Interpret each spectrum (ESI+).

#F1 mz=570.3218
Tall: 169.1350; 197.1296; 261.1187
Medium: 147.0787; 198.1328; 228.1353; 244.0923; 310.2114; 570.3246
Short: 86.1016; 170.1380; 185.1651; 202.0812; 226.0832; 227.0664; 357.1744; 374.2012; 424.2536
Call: C25H44N7O8+; most likely C25H43N7O8 as [M+H]+. No structure assigned. (p = 0.96). RT 162 s.
Annotated peaks: m/z 147.0787 C8H9N3+•; m/z 185.1651 C10H21N2O+; m/z 197.1296 C10H17N2O2+; m/z 227.0664 C9H11N2O5+; m/z 228.1353 C10H18N3O3+; m/z 244.0923 C9H14N3O5+; m/z 357.1744 C10H25N6O8+; m/z 374.2012 C10H28N7O8+ (loss of C15H16); m/z 570.3246 precursor

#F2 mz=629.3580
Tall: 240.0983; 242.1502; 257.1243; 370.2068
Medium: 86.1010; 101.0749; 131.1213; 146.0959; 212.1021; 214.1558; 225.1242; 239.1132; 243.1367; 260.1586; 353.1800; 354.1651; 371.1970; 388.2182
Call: C27H49N8O9+; most likely C27H48N8O9 as [M+H]+. No structure assigned. (p = 0.97). RT 179 s.
Annotated peaks: m/z 146.0959 C10H12N+; m/z 212.1021 C7H12N6O2+•; m/z 214.1558 C10H20N3O2+; m/z 225.1242 C11H17N2O3+; m/z 240.0983 C10H14N3O4+; m/z 242.1502 C11H20N3O3+

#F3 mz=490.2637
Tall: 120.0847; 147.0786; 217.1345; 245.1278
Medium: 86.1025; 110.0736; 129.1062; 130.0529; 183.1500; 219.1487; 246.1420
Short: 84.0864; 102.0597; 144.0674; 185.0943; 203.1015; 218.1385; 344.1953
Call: C24H36N5O6+; most likely C24H35N5O6 as [M+H]+. No structure assigned. (p = 0.95). RT 180 s.
Possible structures for C24H35N5O6 [M+H]+ (probability): CC(C)C(NC(=O)C(Cc1ccccc1)NC(=O)C1CCCN1)C(=O)NC(CCC(N)=O)C(=O)O (in silico), p=0.21; none of these, p=0.79
Annotated peaks: m/z 130.0529 C8H6N2+•; m/z 147.0786 C8H9N3+•; m/z 183.1500 C10H19N2O+; m/z 217.1345 C13H17N2O+; m/z 219.1487 C13H19N2O+; m/z 245.1278 C14H17N2O2+

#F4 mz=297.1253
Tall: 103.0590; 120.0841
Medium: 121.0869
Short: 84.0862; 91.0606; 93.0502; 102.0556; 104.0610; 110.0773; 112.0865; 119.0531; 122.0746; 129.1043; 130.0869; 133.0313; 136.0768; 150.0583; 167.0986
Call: C14H21N2O3S+; most likely C14H20N2O3S as [M+H]+. No structure assigned. (p = 0.98). RT 181 s.
Annotated peaks: m/z 120.0841 C5H14NS+ (loss of C9H7NO3); m/z 136.0768 C8H10NO+ (loss of C6H11NO2S)

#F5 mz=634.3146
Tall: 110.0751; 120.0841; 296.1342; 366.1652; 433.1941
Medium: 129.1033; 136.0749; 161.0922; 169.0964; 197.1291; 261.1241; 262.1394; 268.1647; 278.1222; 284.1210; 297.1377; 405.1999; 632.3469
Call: Composition C27H45N7NaO9+; not identified further. This ion alone may not settle the call. (p = 0.92). RT 185 s.
Annotated peaks: m/z 129.1033 C6H13N2O+; m/z 136.0749 C6H8N4+•; m/z 161.0922 C6H13N2O3+; m/z 197.1291 C10H17N2O2+

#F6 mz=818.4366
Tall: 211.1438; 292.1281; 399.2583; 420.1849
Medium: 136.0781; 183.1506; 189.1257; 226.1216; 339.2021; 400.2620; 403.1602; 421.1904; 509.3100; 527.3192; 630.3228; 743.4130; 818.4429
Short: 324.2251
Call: C38H60N9O11+; most likely C38H59N9O11 as [M+H]+. No structure assigned. (p = 0.95). RT 203 s.
Annotated peaks: m/z 189.1257 C11H15N3+•; m/z 211.1438 C11H19N2O2+; m/z 226.1216 C13H14N4+•; m/z 743.4130 C36H55N8O9+ (loss of C2H5NO2); m/z 818.4429 precursor

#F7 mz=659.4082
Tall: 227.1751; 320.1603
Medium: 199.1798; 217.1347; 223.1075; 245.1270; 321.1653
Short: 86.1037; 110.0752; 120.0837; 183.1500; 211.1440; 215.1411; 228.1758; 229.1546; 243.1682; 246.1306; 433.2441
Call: C34H55N6O7+; most likely C34H54N6O7 as [M+H]+. No structure assigned. Likely class: Polypeptides. (p = 0.97). RT 265 s.
Annotated peaks: m/z 183.1500 C10H19N2O+; m/z 199.1798 C11H23N2O+; m/z 211.1440 C11H19N2O2+; m/z 217.1347 C13H17N2O+; m/z 223.1075 C11H15N2O3+; m/z 227.1751 C12H23N2O2+; m/z 229.1546 C11H21N2O3+; m/z 320.1603 C16H22N3O4+; m/z 433.2441 C22H33N4O5+

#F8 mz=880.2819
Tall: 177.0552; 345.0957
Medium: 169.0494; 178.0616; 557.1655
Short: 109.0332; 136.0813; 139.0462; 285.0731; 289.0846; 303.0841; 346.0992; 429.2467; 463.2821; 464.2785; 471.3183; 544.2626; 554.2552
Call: [M+NH4]+ of C40H46O21: COc1cc(C=CC(=O)OCC2OC(COC(C)=O)(OC3OC(COC(C)=O)C(OC(C)=O)C(O)C3OC(C)=O)C(OC(=O)C=Cc3ccc(O)c(OC)c3)C2O)ccc1O, or an isomer much like it. (p = 0.93). RT 318 s.
Possible structures for C40H46O21 [M+NH4]+ (probability): COc1cc(C=CC(=O)OCC2OC(COC(C)=O)(OC3OC(COC(C)=O)C(OC(C)=O)C(O)C3OC(C)=O)C(OC(=O)C=Cc3ccc(O)c(OC)c3)C2O)ccc1O, p=0.40; COc1cc(C=CC(=O)OCC2OC(COC(C)=O)(OC3OC(COC(C)=O)C(O)C(OC(C)=O)C3OC(C)=O)C(OC(=O)C=Cc3ccc(O)c(OC)c3)C2O)ccc1O, p=0.23; COc1cc(C=CC(=O)OCC2OC(COC(C)=O)(OC3OC(COC(C)=O)C(OC(C)=O)C(OC(C)=O)C3O)C(OC(=O)C=Cc3ccc(O)c(OC)c3)C2O)ccc1O, p=0.17; none of these, p=0.20
Annotated peaks: m/z 169.0494 C8H9O4+; m/z 177.0552 C10H9O3+; m/z 345.0957 C18H17O7+; m/z 464.2785 C29H38NO4+; m/z 554.2552 C34H36NO6+; m/z 557.1655 C28H29O12+

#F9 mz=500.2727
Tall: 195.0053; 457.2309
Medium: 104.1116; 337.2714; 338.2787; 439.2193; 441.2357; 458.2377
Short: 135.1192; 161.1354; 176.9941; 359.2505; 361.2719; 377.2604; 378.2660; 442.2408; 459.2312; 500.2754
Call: C23H44NNaO7P+; most likely C23H44NO7P as [M+Na]+. No structure assigned. Likely class: Glycerophospholipids. (p = 0.93). RT 380 s.
Annotated peaks: m/z 337.2714 C19H38NaO3+ (loss of C4H6NO4P); m/z 361.2719 C21H38NaO3+ (loss of C2H6NO4P); m/z 457.2309 C21H39NaO7P+ (loss of C2H5N); m/z 500.2754 precursor

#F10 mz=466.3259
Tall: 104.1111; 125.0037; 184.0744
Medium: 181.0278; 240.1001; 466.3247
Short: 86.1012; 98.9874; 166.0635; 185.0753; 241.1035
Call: C23H49NO6P+; most likely C23H48NO6P as [M+H]+. No structure assigned. Likely class: Glycerophospholipids. (p = 0.98). RT 388 s.
Annotated peaks: m/z 184.0744 C5H15NO4P+; m/z 240.1001 C8H19NO5P+; m/z 466.3247 precursor

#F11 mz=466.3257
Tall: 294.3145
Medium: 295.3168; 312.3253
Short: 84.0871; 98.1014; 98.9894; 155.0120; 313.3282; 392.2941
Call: Composition C23H49NO6P+; not identified further. (p = 1.00). RT 441 s.
Annotated peaks: m/z 294.3145 C20H40N+ (loss of C3H9O6P); m/z 312.3253 C20H42NO+ (loss of C3H7O5P)

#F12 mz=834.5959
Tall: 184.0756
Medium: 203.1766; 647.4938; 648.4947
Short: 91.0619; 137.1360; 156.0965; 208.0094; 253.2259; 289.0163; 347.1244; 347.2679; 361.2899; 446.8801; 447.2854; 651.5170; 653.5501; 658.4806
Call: C48H85NO8P+; most likely C48H84NO8P as [M+H]+. No structure assigned. Likely class: Glycerophospholipids. (p = 1.00). RT 460 s.
Annotated peaks: m/z 184.0756 C12H10NO+; m/z 347.1244 C15H24O7P+; m/z 361.2899 C27H37+; m/z 447.2854 C23H44O6P+; m/z 648.4947 C35H71NO7P+ (loss of C13H14O); m/z 658.4806 C36H69NO7P+ (loss of C12H16O)

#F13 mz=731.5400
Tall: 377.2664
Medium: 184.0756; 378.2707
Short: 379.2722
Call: Composition C42H76NaO8+; not identified further. (p = 0.94). RT 466 s.
Annotated peaks: m/z 377.2664 C21H38NaO4+

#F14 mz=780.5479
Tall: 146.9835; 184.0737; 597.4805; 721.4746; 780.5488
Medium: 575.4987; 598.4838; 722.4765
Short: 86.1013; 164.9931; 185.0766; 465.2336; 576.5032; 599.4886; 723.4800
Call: Composition C42H80NNaO8P+; not identified further. (p = 0.98). RT 503 s.
Annotated peaks: m/z 146.9835 C4H4O4P+; m/z 164.9931 C2H7NaO5P+; m/z 780.5488 precursor

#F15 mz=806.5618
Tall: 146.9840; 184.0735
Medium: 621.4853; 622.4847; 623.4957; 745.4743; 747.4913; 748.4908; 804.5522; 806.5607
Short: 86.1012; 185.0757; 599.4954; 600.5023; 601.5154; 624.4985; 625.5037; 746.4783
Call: C46H81NO8P+; most likely C46H80NO8P as [M+H]+. No structure assigned. Likely class: Glycerophospholipids. (p = 0.91). RT 503 s.
Annotated peaks: m/z 146.9840 C4H4O4P+; m/z 184.0735 C5H15NO4P+; m/z 621.4853 C34H70O7P+ (loss of C12H11NO); m/z 622.4847 C40H64NO4+ (loss of C6H17O4P); m/z 748.4908 C42H71NO8P+ (loss of C4H10)

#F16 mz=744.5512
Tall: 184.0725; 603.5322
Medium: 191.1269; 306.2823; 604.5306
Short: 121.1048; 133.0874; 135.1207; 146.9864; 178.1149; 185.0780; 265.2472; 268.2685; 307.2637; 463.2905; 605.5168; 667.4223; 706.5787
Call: Composition C41H79NO8P+; not identified further. Likely class: Glycerophospholipids. (p = 0.99). RT 510 s.
Annotated peaks: m/z 184.0725 C9H12O4+•; m/z 307.2637 C20H35O2+; m/z 604.5306 C38H70NO4+ (loss of C3H9O4P); m/z 605.5168 C38H69O5+ (loss of C3H10NO3P)

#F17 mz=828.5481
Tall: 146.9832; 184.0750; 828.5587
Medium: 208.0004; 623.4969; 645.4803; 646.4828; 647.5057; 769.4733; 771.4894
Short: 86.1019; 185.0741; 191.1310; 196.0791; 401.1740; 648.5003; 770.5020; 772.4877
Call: Composition C46H80NNaO8P+; not identified further. Likely class: Glycerophospholipids. This ion alone may not settle the call. (p = 0.95). RT 532 s.
Annotated peaks: m/z 184.0750 C12H10NO+; m/z 647.5057 C43H67O4+ (loss of C3H13NNaO4P); m/z 772.4877 C42H72NNaO8P+ (loss of C4H8); m/z 828.5587 precursor

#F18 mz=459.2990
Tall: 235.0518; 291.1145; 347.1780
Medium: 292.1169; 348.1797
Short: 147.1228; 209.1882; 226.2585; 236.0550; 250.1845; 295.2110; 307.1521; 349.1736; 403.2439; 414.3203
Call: C28H44O3P+; most likely C28H43O3P as [M+H]+. No structure assigned. (p = 0.90). RT 580 s.
Possible structures for C28H43O3P [M+H]+ (probability): bis(2,4-ditert-butylphenyl) hydrogen phosphite, CC(C)(C)c1ccc(OP(O)Oc2ccc(C(C)(C)C)cc2C(C)(C)C)c(C(C)(C)C)c1, p=0.49; bis(3,5-ditert-butylphenyl) hydrogen phosphite, CC(C)(C)c1cc(OP(O)Oc2cc(C(C)(C)C)cc(C(C)(C)C)c2)cc(C(C)(C)C)c1, p=0.03; bis(3,4-ditert-butylphenyl) hydrogen phosphite, CC(C)(C)c1ccc(OP(O)Oc2ccc(C(C)(C)C)c(C(C)(C)C)c2)cc1C(C)(C)C, p=0.03; none of these, p=0.45
Annotated peaks: m/z 235.0518 C12H12O3P+; m/z 291.1145 C16H20O3P+ (loss of C12H24); m/z 347.1780 C20H28O3P+ (loss of C8H16)

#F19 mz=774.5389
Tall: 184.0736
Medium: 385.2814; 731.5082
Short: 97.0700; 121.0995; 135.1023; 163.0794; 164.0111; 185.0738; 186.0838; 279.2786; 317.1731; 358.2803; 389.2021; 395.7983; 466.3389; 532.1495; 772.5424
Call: Composition C45H77NO7P+; not identified further. (p = 0.94). RT 591 s.
Annotated peaks: m/z 135.1023 C6H15O3+; m/z 164.0111 C4H7NO4P+; m/z 184.0736 C5H15NO4P+; m/z 317.1731 C12H30O7P+

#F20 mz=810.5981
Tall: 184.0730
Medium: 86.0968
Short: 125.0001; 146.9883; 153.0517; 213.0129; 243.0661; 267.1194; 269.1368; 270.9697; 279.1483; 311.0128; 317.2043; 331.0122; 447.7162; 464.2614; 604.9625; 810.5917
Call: Lipid: PC 38:4 (C46H84NO8P, [M+H]+). Only the total of carbons and double bonds is known. RT 678 s.
Annotated peaks: m/z 86.0968 C5H12N+; m/z 125.0001 C2H6O4P+; m/z 184.0730 C5H15NO4P+; m/z 243.0661 C14H11O4+

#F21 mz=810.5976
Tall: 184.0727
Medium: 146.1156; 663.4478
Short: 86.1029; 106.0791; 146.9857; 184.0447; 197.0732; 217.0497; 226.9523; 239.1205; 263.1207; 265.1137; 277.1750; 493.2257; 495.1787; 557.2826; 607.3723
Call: C46H85NO8P+; most likely C46H84NO8P as [M+H]+. No structure assigned. (p = 0.97). RT 720 s.
Annotated peaks: m/z 184.0727 C5H15NO4P+; m/z 217.0497 C12H9O4+

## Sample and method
Species: Mus musculus
Mass spectrometer: maXis 4G
Sample: extract: methanol-water (7:3); material: stomach; treatment: taurocholic acid gavage
Dataset: Bile acids gavage experiment
Tags: bile acids, mice
Accession: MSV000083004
